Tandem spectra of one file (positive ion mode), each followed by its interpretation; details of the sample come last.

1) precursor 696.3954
(95.0492 22) (C6H7O+)
(97.0648 16) (C6H9O+)
(111.0805 65) (C7H11O+)
(113.0597 35) (C6H9O2+)
(123.0804 30) (C8H11O+)
(137.0961 15) (C9H13O+)
(139.0753 38) (C8H11O2+)
(145.1012 18) (C11H13+)
(147.1168 14) (C11H15+)
(165.0911 27)
(187.1118 15) (C13H15O+)
(189.1273 27) (C13H17O+)
(241.1586 19) (C17H21O+)
(369.2053 20) (C23H29O4+)
(387.2166 23) (C23H31O5+)
(463.2844 31)
(481.2950 100)
(499.3054 88) (C30H43O6+)
Which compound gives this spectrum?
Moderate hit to arvenin III, CC(C)(O)C=CC(=O)C(C)(O)C1C(O)CC2(C)C3CC=C4C(CC(OC5OC(CO)C(O)C(O)C5O)C(=O)C4(C)C)C3(C)C(=O)CC12C; C36H54O12 as [M+NH4]+. The formula is firmer than the structure. RT = 3.2 min

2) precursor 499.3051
(95.0492 30) (C6H7O+)
(97.0649 38) (C6H9O+)
(111.0805 100) (C7H11O+)
(113.0598 31) (C6H9O2+)
(123.0804 33) (C8H11O+)
(135.0804 27) (C9H11O+)
(139.0753 35) (C8H11O2+)
(145.1013 24) (C11H13+)
(147.1168 21) (C11H15+)
(159.1170 25) (C12H15+)
(161.0962 25) (C11H13O+)
(165.0911 31) (C10H13O2+)
(183.1166 23) (C14H15+)
(189.1276 28) (C13H17O+)
(369.2060 32) (C23H29O4+)
(387.2169 26) (C23H31O5+)
(481.2953 61) (C30H41O5+ (loss of H2O))
(499.3057 25) (precursor)
Identity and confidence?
Composition C30H43O6+; not identified further. Likely class: Steroids and steroid derivatives. RT = 3.2 min

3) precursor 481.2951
(95.0491 60) (C6H7O+)
(97.0648 24) (C6H9O+)
(105.0699 13) (C8H9+)
(107.0855 14) (C8H11+)
(111.0803 15) (C7H11O+)
(123.0804 29) (C8H11O+)
(137.0959 11) (C9H13O+)
(139.0753 28) (C8H11O2+)
(145.1010 15) (C11H13+)
(147.1168 23) (C11H15+)
(159.1169 13) (C12H15+)
(161.0963 13) (C11H13O+)
(165.0911 12) (C10H13O2+)
(171.1168 15) (C13H15+)
(175.1118 12) (C12H15O+)
(189.1274 28) (C13H17O+)
(463.2840 21) (C30H39O4+ (loss of H2O))
(481.2949 100) (precursor)
Best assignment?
Composition C30H41O5+; not identified further. Likely class: Steroids and steroid derivatives. May be an in-source fragment. RT = 3.2 min

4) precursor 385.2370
(107.0855 25) (C8H11+)
(135.0803 35) (C9H11O+)
(145.1012 25) (C11H13+)
(147.1168 54) (C11H15+)
(157.1014 24) (C12H13+)
(189.1274 38) (C13H17O+)
(209.1323 26) (C16H17+)
(223.1482 56) (C17H19+)
(247.1482 28)
(249.1640 47) (C19H21+)
(291.1739 37) (C21H23O+ (loss of C3H10O3))
(307.2052 55) (C22H27O+ (loss of C2H6O3))
(325.2162 83) (C22H29O2+ (loss of C2H4O2))
(341.2113 45) (C22H29O3+ (loss of C2H4O))
(343.2271 60) (C22H31O3+ (loss of C2H2O))
(349.2166 30) (C24H29O2+ (loss of 2 H2O))
(367.2270 95) (C24H31O3+ (loss of H2O))
(385.2378 100) (precursor)
What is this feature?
Composition C24H33O4+; not identified further. Likely class: Steroids and steroid derivatives. May be an in-source fragment. RT = 3.2 min

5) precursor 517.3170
(95.0490 48) (C6H7O+)
(97.0648 54) (C6H9O+)
(111.0805 98) (C7H11O+)
(113.0597 100) (C6H9O2+)
(123.0805 68) (C8H11O+)
(135.0806 43) (C9H11O+)
(137.0959 38) (C9H13O+)
(139.0754 72) (C8H11O2+)
(145.1011 37) (C11H13+)
(159.1171 47) (C12H15+)
(165.0908 53) (C10H13O2+)
(171.1170 38) (C13H15+)
(175.1120 35) (C12H15O+)
(179.1067 41) (C11H15O2+)
(189.1273 60) (C13H17O+)
(241.1589 34) (C17H21O+)
(369.2047 38) (C23H29O4+)
(481.2956 98) (C30H41O5+ (loss of 2 H2O))
Identity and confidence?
Likely formula C30H44O7 ([M+H]+, ion C30H45O7+). Likely class: Steroids and steroid derivatives. RT = 3.2 min.
Candidates for C30H44O7 [M+H]+, with the chance of each: Cucurbitacin D, CC(C)(O)C=CC(=O)C(C)(O)C1C(O)CC2(C)C3CC=C4C(CC(O)C(=O)C4(C)C)C3(C)C(=O)CC12C (28%); not listed (72%)

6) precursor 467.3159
(81.0701 20) (C6H9+)
(95.0492 16) (C6H7O+)
(95.0855 17) (C7H11+)
(105.0699 13) (C8H9+)
(107.0855 26) (C8H11+)
(109.0649 17) (C7H9O+)
(109.1012 100) (C8H13+)
(123.1167 27) (C9H15+)
(133.1013 17) (C10H13+)
(145.1012 16) (C11H13+)
(147.1168 29) (C11H15+)
(149.0963 16) (C10H13O+)
(151.1118 52) (C10H15O+)
(159.1168 18) (C12H15+)
(171.1168 14) (C13H15+)
(189.1273 24) (C13H17O+)
(449.3049 17) (C30H41O3+ (loss of H2O))
(467.3157 43) (precursor)
Identity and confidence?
Composition C30H43O4+; not identified further. May be an in-source fragment. RT = 3.2 min

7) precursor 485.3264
(83.0856 39) (C6H11+)
(107.0854 52) (C8H11+)
(109.1013 100) (C8H13+)
(119.0854 26) (C9H11+)
(145.1013 70) (C11H13+)
(147.1168 78) (C11H15+)
(149.0960 27) (C10H13O+)
(157.1021 24) (C12H13+)
(159.1171 28) (C12H15+)
(161.1325 23) (C12H17+)
(171.1168 47) (C13H15+)
(175.1124 28) (C12H15O+)
(189.1277 92) (C13H17O+)
(307.2061 23) (C22H27O+)
(325.2172 58) (C22H29O2+)
(343.2268 24) (C22H31O3+)
(407.2957 23) (C28H39O2+ (loss of C2H6O3))
(467.3162 29) (C30H43O4+ (loss of H2O))
Annotation?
Composition C30H45O5+; not identified further. Likely class: Steroids and steroid derivatives. RT = 3.2 min

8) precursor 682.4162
(83.0857 62) (C6H11+)
(107.0855 10) (C8H11+)
(109.1012 23) (C8H13+)
(137.0963 12) (C9H13O+)
(145.1012 16) (C11H13+)
(147.1166 15) (C11H15+)
(151.1118 14) (C10H15O+)
(179.1069 12) (C11H15O2+)
(189.1275 21) (C13H17O+)
(307.2049 21) (C22H27O+)
(325.2161 47) (C22H29O2+)
(339.2317 20) (C23H31O2+)
(343.2269 39) (C22H31O3+)
(349.2166 14) (C24H29O2+)
(367.2271 55) (C24H31O3+)
(385.2375 100) (C24H33O4+)
(403.2480 39) (C24H35O5+)
(467.3159 26)
Which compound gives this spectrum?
Likely formula C36H56O11 ([M+NH4]+, ion C36H60NO11+). Likely class: Steroids and steroid derivatives. RT = 3.2 min

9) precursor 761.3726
(91.9108 1)
(95.0164 1)
(97.9810 1)
(131.9580 1)
(351.1409 19) (C16H24NaO7+)
(454.5459 1)
(701.3514 17) (C36H54NaO12+ (loss of C2H4O2))
(761.3719 100) (precursor)
What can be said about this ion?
Composition C38H58NaO14+; not identified further. Likely class: Steroids and steroid derivatives. RT = 3.2 min.
Candidates for C38H58O14 [M+Na]+, with the chance of each: CC(=O)OC1CC2(C)C3CC=C4C(CC(OC5OC(CO)C(O)C(O)C5O)C(=O)C4(C)C)C3(C)C(=O)CC2(C)C1C(C)(O)C(=O)CC(O)C(C)(C)O (in silico) (4%); CC(=O)OC(C)(CO)CCC(=O)C(C)(O)C1C(O)CC2(C)C3CC=C4C(CC(OC5OC(CO)C(O)C(O)C5O)C(=O)C4(C)C)C3(C)C(=O)CC12C (in silico) (4%); CC(=O)OC(C)(C)C(O)CC(=O)C(C)(O)C1C(O)CC2(C)C3CC=C4C(CC(OC5OC(CO)C(O)C(O)C5O)C(=O)C4(C)C)C3(C)C(=O)CC12C (in silico) (3%); not listed (89%)

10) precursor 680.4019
(81.0701 36) (C6H9+)
(107.0855 17) (C8H11+)
(123.0805 15) (C8H11O+)
(145.1012 21) (C11H13+)
(147.1169 33) (C11H15+)
(149.0963 16) (C10H13O+)
(171.1168 15) (C13H15+)
(175.1118 15) (C12H15O+)
(189.1275 53) (C13H17O+)
(307.2055 24) (C22H27O+)
(325.2161 69) (C22H29O2+)
(343.2268 32) (C22H31O3+)
(367.2270 34) (C24H31O3+)
(385.2375 43) (C24H33O4+)
(423.2894 17) (C28H39O3+)
(441.3001 19) (C28H41O4+)
(465.3002 40)
(483.3109 100) (C30H43O5+)
Which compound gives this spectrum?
Likely formula C36H54O11 ([M+NH4]+, ion C36H58NO11+). Likely class: Steroids and steroid derivatives. RT = 3.2 min

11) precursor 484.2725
(85.0286 100) (C4H5O2+)
(85.1013 26) (C6H13+)
(97.0284 93) (C5H5O2+)
(109.0284 5) (C6H5O2+)
(115.0389 74) (C5H7O3+)
(127.0393 49) (C6H7O3+)
(127.1478 7) (C9H19+)
(133.0494 60) (C5H9O4+)
(145.0497 54) (C6H9O4+)
(145.1019 6) (C11H13+)
(163.0608 8) (C6H11O5+)
(173.1532 33) (C10H21O2+)
(223.0627 6)
(241.0708 9) (C11H13O6+)
(259.0814 9) (C11H15O7+)
(287.1853 25) (C15H27O5+)
(317.1938 5)
(393.3462 5)
Best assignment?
Likely formula C21H38O11 ([M+NH4]+, ion C21H42NO11+). Likely class: Fatty Acyls. RT = 3.3 min

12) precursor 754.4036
(95.0492 30) (C6H7O+)
(97.0650 18) (C6H9O+)
(109.0648 34) (C7H9O+)
(111.0806 25) (C7H11O+)
(137.0597 12) (C8H9O2+)
(137.0963 9) (C9H13O+)
(147.1171 10) (C11H15+)
(161.0963 18) (C11H13O+)
(171.1170 11) (C13H15+)
(175.1115 11) (C12H15O+)
(189.1273 19) (C13H17O+)
(325.2166 9) (C22H29O2+)
(463.2849 41)
(479.2801 14)
(481.2952 100) (C30H41O5+)
(499.3048 26) (C30H43O6+)
(539.3024 10)
(557.3132 13)
What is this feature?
Likely formula C38H56O14 ([M+NH4]+, ion C38H60NO14+). RT = 3.3 min

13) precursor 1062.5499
(85.0285 66) (C4H5O2+)
(87.0079 26) (C3H3O3+)
(97.0285 22) (C5H5O2+)
(105.0181 92) (C3H5O4+)
(109.0283 30) (C6H5O2+)
(109.1012 40) (C8H13+)
(127.0390 100) (C6H7O3+)
(145.0496 31) (C6H9O4+)
(173.1322 32) (C13H17+)
(175.1482 16) (C13H19+)
(179.1429 16) (C12H19O+)
(231.0495 44) (C9H11O7+)
(249.0611 25) (C9H13O8+)
(355.2634 19) (C24H35O2+)
(373.2747 30) (C24H37O3+)
(419.3317 67) (C30H43O+)
(437.3413 65) (C30H45O2+)
(455.3498 15) (C30H47O3+)
What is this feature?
Likely formula C51H80O22 ([M+NH4]+, ion C51H84NO22+). Likely class: Prenol lipids. RT = 3.3 min

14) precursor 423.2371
(109.1014 2)
(179.1440 2)
(201.0367 11) (C6H10NaO6+)
(203.0526 57) (C6H12NaO6+)
(223.1474 2)
(423.2358 100) (precursor)
Best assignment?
Likely formula C21H36O7 ([M+Na]+, ion C21H36NaO7+). RT = 3.3 min.
Candidates for C21H36O7 [M+Na]+, with the chance of each: C=CC(C)(CCC=C(C)C(O)CC=C(C)C)OC1OC(CO)C(O)C(O)C1O (10%); not listed (90%)

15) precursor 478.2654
(81.0701 16) (C6H9+)
(85.0285 55) (C4H5O2+)
(91.0544 9) (C7H7+)
(93.0700 53) (C7H9+)
(95.0856 9) (C7H11+)
(97.0285 45) (C5H5O2+)
(107.0856 100) (C8H11+)
(109.0284 8) (C6H5O2+)
(109.1011 8) (C8H13+)
(115.0391 27) (C5H7O3+)
(121.1011 51) (C9H13+)
(127.0390 29) (C6H7O3+)
(133.0496 23) (C5H9O4+)
(135.1169 9) (C10H15+)
(145.0497 32) (C6H9O4+)
(149.1326 86) (C11H17+)
(159.0652 8) (C7H11O4+)
(241.0701 10)
Which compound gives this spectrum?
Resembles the [M+NH4]+ spectrum of a known compound (CC1(C)C2CC=C(COC3OC(COC4OCC(O)(CO)C4O)C(O)C(O)C3O)C1C2, m/z 464.2490); the precursor differs by +CH2. (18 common, 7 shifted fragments) Formula C22H36O10, [M+NH4]+. Treat the relationship as a lead only. RT = 3.3 min

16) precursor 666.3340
(81.0700 22) (C6H9+)
(85.0287 50) (C4H5O2+)
(93.0700 51) (C7H9+)
(95.0855 39) (C7H11+)
(97.0286 28) (C5H5O2+)
(105.0184 60) (C3H5O4+)
(105.0700 47) (C8H9+)
(107.0855 34) (C8H11+)
(109.0285 22) (C6H5O2+)
(109.1012 100) (C8H13+)
(119.0852 32) (C9H11+)
(121.1013 27) (C9H13+)
(127.0390 65) (C6H7O3+)
(135.1169 38) (C10H15+)
(145.0494 20) (C6H9O4+)
(147.1168 61) (C11H15+)
(161.1328 20) (C12H17+)
(203.1795 75) (C15H23+)
What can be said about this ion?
Likely formula C30H48O15 ([M+NH4]+, ion C30H52NO15+). RT = 3.3 min

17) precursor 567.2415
(229.0675 2)
(273.1460 27) (C15H22NaO3+)
(317.0843 68) (C11H18NaO9+)
(567.2412 100) (precursor)
What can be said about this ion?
Likely formula C26H40O12 ([M+Na]+, ion C26H40NaO12+). RT = 3.3 min

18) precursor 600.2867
(81.0335 11) (C5H5O+)
(85.0285 92) (C4H5O2+)
(87.0077 31) (C3H3O3+)
(97.0284 42) (C5H5O2+)
(99.0441 16) (C5H7O2+)
(105.0182 91) (C3H5O4+)
(109.0284 38) (C6H5O2+)
(127.0390 100) (C6H7O3+)
(145.0497 37) (C6H9O4+)
(147.0291 4) (C5H7O5+)
(159.0291 15) (C6H7O5+)
(213.0394 9) (C9H9O6+)
(231.0501 30) (C9H11O7+)
(249.0608 7) (C9H13O8+)
What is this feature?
Likely formula C25H42O15 ([M+NH4]+, ion C25H46NO15+). RT = 3.3 min

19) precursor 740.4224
(95.0491 20) (C6H7O+)
(97.0648 18) (C6H9O+)
(107.0855 11) (C8H11+)
(111.0805 16) (C7H11O+)
(123.0803 11) (C8H11O+)
(137.0960 25) (C9H13O+)
(149.0961 11) (C10H13O+)
(151.1117 12) (C10H15O+)
(159.1169 12) (C12H15+)
(161.0961 15) (C11H13O+)
(171.1171 10) (C13H15+)
(173.1321 11) (C13H17+)
(189.1272 12) (C13H17O+)
(327.2310 10) (C22H31O2+)
(447.2898 20)
(465.2998 39)
(483.3104 100) (C30H43O5+)
(501.3209 19) (C30H45O6+)
What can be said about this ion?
Likely formula C38H58O13 ([M+NH4]+, ion C38H62NO13+). Likely class: Steroids and steroid derivatives. RT = 3.4 min.
Candidates for C38H58O13 [M+NH4]+, with the chance of each: CC(=O)OC(C)(C)C=CC(=O)C(C)(O)C1C(O)CC2(C)C3CC=C4C(CC(OC5OC(CO)C(O)C(O)C5O)C(O)C4(C)C)C3(C)C(=O)CC12C (20%); not listed (80%)

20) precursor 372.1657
(79.0545 9) (C6H7+)
(97.0651 5) (C6H9O+)
(105.0697 29) (C8H9+)
(107.0856 29) (C8H11+)
(121.0645 28) (C8H9O+)
(131.0857 5) (C10H11+)
(133.0647 33) (C9H9O+)
(137.0966 5) (C9H13O+)
(145.1009 40) (C11H13+)
(159.0802 7) (C11H11O+)
(159.1166 19) (C12H15+)
(169.1013 10) (C13H13+)
(173.0962 100) (C12H13O+)
(187.1117 62) (C13H15O+)
(197.0960 20) (C14H13O+)
(205.1215 17) (C13H17O2+)
(215.1069 96) (C14H15O2+)
(233.1175 50) (C14H17O3+)
What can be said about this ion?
Likely formula C17H22O8 ([M+NH4]+, ion C17H26NO8+). RT = 3.4 min

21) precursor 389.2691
(85.0649 62) (C5H9O+)
(95.0855 12) (C7H11+)
(119.0857 8) (C9H11+)
(133.1010 9) (C10H13+)
(137.0961 38) (C9H13O+)
(161.1324 14) (C12H17+)
(165.0909 11) (C10H13O2+)
(173.1327 9) (C13H17+)
(187.1484 6) (C14H19+)
(203.1434 21) (C14H19O+)
(215.1429 7) (C15H19O+)
(221.1539 72) (C14H21O2+)
(247.1695 18) (C16H23O2+)
(341.2477 100) (C23H33O2+ (loss of CH4O2))
(343.2632 8) (C23H35O2+ (loss of CH2O2))
(353.2475 56) (C24H33O2+ (loss of 2 H2O))
(371.2588 17) (C24H35O3+ (loss of H2O))
(389.2701 10) (precursor)
What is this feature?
Composition C24H37O4+; not identified further. RT = 3.4 min

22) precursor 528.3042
(85.0285 14) (C4H5O2+)
(89.0597 17) (C4H9O2+)
(97.0287 3)
(97.1315 3)
(111.1168 81) (C8H15+)
(115.0388 5) (C5H7O3+)
(129.1273 100) (C8H17O+)
(145.0496 6) (C6H9O4+)
(189.0900 5)
(199.1517 4)
(199.1686 21) (C12H23O2+)
(217.1804 21) (C12H25O3+)
(245.1169 5) (C15H17O3+)
(285.1837 4) (C19H25O2+)
(367.8875 3)
Identity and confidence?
Likely formula C23H42O12 ([M+NH4]+, ion C23H46NO12+). Likely class: Fatty Acyls. RT = 3.4 min

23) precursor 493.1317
(171.0047 4)
(245.0784 100) (C12H14NaO4+)
(271.0424 23) (C9H12NaO8+)
(449.1434 7) (C20H26NaO10+ (loss of CO2))
(493.1312 26) (precursor)
Best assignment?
Likely formula C21H26O12 ([M+Na]+, ion C21H26NaO12+). RT = 3.4 min.
Candidates for C21H26O12 [M+Na]+, with the chance of each: CCCCOC(=O)c1ccccc1C(=O)OC1OC(COC(=O)CC(=O)O)C(O)C(O)C1O (in silico) (14%); not listed (86%)

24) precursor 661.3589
(95.0491 69) (C6H7O+)
(97.0648 76) (C6H9O+)
(107.0855 28) (C8H11+)
(109.1013 28) (C8H13+)
(111.0805 100) (C7H11O+)
(123.0803 33) (C8H11O+)
(133.1011 29) (C10H13+)
(135.0804 30) (C9H11O+)
(137.0960 29) (C9H13O+)
(139.0752 29) (C8H11O2+)
(149.0961 26) (C10H13O+)
(159.1170 45) (C12H15+)
(161.0961 51) (C11H13O+)
(165.0911 28) (C10H13O2+)
(171.1167 28) (C13H15+)
(187.1116 36) (C13H15O+)
(325.2156 32) (C22H29O2+)
(643.3467 43) (C36H51O10+ (loss of H2O))
Best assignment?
Level 3: related to the [M+H-H2O]+ ion of 3-Epi-Isocucurbitacin D, CC(C)(O)C=CC(=O)C(C)(O)C1C(O)CC2(C)C3CC=C4C(CC(=O)C(O)C4(C)C)C3(C)C(=O)CC12C, with +C6H10O5 (+162.0528 Da). (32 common, 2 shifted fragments) That gives C36H53O11+. Most simply a hexose added (glycoside), position undetermined. The link is tentative. RT = 3.4 min

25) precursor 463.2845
(95.0492 89) (C6H7O+)
(105.0698 24) (C8H9+)
(107.0855 21) (C8H11+)
(119.0853 17) (C9H11+)
(123.0806 17) (C8H11O+)
(133.1012 22) (C10H13+)
(135.0805 22) (C9H11O+)
(145.1010 22) (C11H13+)
(157.1010 18) (C12H13+)
(159.1170 27) (C12H15+)
(161.0962 48) (C11H13O+)
(171.1172 26) (C13H15+)
(175.1120 16) (C12H15O+)
(187.1118 39) (C13H15O+)
(189.1274 20) (C13H17O+)
(231.1016 22) (C14H15O3+)
(445.2741 22) (C30H37O3+ (loss of H2O))
(463.2843 100) (precursor)
Annotation?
Ion formula probably C30H39O4+. RT = 3.4 min

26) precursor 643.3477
(95.0491 100) (C6H7O+)
(97.0285 27) (C5H5O2+)
(97.0648 51) (C6H9O+)
(107.0855 24) (C8H11+)
(111.0805 34) (C7H11O+)
(119.0855 23) (C9H11+)
(123.0804 23) (C8H11O+)
(133.1011 29) (C10H13+)
(135.0804 63) (C9H11O+)
(149.0962 35) (C10H13O+)
(159.1169 29) (C12H15+)
(161.0961 56) (C11H13O+)
(171.1169 23) (C13H15+)
(175.1119 34) (C12H15O+)
(187.1118 21) (C13H15O+)
(189.1274 24) (C13H17O+)
(481.2949 20) (C30H41O5+)
(625.3375 24) (C36H49O9+ (loss of H2O))
What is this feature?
Composition C36H51O10+; not identified further. Likely class: Steroids and steroid derivatives. RT = 3.5 min

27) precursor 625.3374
(95.0491 100) (C6H7O+)
(97.0648 40) (C6H9O+)
(107.0855 20) (C8H11+)
(111.0805 19) (C7H11O+)
(119.0854 18) (C9H11+)
(123.0804 24) (C8H11O+)
(133.1011 19) (C10H13+)
(135.0804 37) (C9H11O+)
(159.1169 20) (C12H15+)
(161.0961 35) (C11H13O+)
(171.1169 19) (C13H15+)
(175.1118 25) (C12H15O+)
(177.1274 22) (C12H17O+)
(187.1117 23) (C13H15O+)
(189.1274 22) (C13H17O+)
(463.2860 18) (C30H39O4+)
(559.3054 23) (C35H43O6+ (loss of CH6O3))
(625.3376 97) (precursor)
What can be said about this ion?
Composition C36H49O9+; not identified further. RT = 3.5 min

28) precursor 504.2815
(81.0701 37) (C6H9+)
(83.0858 7) (C6H11+)
(91.0543 16) (C7H7+)
(93.0699 100) (C7H9+)
(95.0855 41) (C7H11+)
(105.0700 36) (C8H9+)
(107.0855 46) (C8H11+)
(109.1012 66) (C8H13+)
(111.0805 27) (C7H11O+)
(119.0856 29) (C9H11+)
(121.1012 33) (C9H13+)
(123.1168 17) (C9H15+)
(133.1012 25) (C10H13+)
(135.1168 56) (C10H15+)
(147.1169 57) (C11H15+)
(161.1326 20) (C12H17+)
(203.1795 49) (C15H23+)
(221.1908 7) (C15H25O+)
What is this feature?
Likely formula C24H38O10 ([M+NH4]+, ion C24H42NO10+). Likely class: Prenol lipids. RT = 3.5 min

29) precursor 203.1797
(79.0545 4) (C6H7+)
(81.0701 32) (C6H9+)
(83.0856 3) (C6H11+)
(84.9598 4)
(93.0699 11) (C7H9+)
(95.0856 49) (C7H11+)
(105.0699 38) (C8H9+ (loss of C7H14))
(107.0856 19) (C8H11+ (loss of C7H12))
(109.1013 64) (C8H13+ (loss of C7H10))
(119.0855 30) (C9H11+ (loss of C6H12))
(121.1012 29) (C9H13+ (loss of C6H10))
(123.1171 7) (C9H15+ (loss of C6H8))
(133.1013 28) (C10H13+ (loss of C5H10))
(135.1167 6) (C10H15+ (loss of C5H8))
(147.1168 77) (C11H15+ (loss of C4H8))
(161.1328 18) (C12H17+ (loss of C3H6))
(175.1487 8) (C13H19+ (loss of C2H4))
(203.1796 100) (precursor)
Annotation?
Composition C15H23+; not identified further. RT = 3.5 min

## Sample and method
Source: Cucumis melo
Mass spectrometer: q-exactive
Material: root
Treatment: untreated seeds (control)
Time: 45 days plant
Data set: Bacterized plants 2 - control and 3610
